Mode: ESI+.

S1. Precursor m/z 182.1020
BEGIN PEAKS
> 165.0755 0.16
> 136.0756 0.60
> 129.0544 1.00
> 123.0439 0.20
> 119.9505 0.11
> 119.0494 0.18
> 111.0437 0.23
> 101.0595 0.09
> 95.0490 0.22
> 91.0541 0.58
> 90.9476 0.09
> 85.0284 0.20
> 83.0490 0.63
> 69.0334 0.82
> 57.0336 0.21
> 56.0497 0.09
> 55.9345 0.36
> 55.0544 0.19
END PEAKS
Likely formula C6H12O5 ([M+NH4]+, ion C6H16NO5+). Eluted at 0.5 min. Collision energy 60.
Candidates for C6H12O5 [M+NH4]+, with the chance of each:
  8% Desoxy-inosit, OC1CC(O)C(O)C(O)C1O
  5% Arabino-2-deoxyhexose, OCC1OC(O)CC(O)C1O
  87% none of these

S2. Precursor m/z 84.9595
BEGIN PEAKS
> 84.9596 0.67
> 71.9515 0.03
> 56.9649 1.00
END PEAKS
No annotation. Eluted at 0.4 min. Collision energy 60.

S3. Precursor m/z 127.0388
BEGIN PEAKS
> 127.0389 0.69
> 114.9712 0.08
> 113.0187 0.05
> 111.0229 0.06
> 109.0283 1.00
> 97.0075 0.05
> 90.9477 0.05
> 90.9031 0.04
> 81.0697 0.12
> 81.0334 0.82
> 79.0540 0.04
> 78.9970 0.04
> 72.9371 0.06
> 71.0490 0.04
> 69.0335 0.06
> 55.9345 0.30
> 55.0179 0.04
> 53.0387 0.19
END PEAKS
The ion is C6H7O3+. Eluted at 0.4 min. Collision energy 60.

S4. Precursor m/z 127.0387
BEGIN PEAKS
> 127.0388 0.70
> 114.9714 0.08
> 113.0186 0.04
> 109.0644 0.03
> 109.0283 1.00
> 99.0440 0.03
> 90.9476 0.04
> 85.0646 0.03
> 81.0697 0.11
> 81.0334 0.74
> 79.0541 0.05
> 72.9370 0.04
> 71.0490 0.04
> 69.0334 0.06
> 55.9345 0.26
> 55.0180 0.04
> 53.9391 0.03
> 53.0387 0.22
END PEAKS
The ion is C6H7O3+. Eluted at 0.1 min. Collision energy 60.

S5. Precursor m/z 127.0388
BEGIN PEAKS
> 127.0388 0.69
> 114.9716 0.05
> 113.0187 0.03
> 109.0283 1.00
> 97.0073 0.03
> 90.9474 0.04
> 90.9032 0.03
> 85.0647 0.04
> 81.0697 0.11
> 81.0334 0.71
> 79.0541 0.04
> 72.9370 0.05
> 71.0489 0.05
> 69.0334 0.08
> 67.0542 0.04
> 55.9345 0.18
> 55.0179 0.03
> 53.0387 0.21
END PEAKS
The ion is C6H7O3+. Eluted at 0.2 min. Collision energy 60.

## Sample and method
Instrument: Thermo Q Exactive Orbitrap
Run details: method: positive mode; run type: pooled QC; material: Plant; chromatography: Reversed phase; ACQUITY UPLC BEH C18 (100 x 2.1mm,1.7um)
Study: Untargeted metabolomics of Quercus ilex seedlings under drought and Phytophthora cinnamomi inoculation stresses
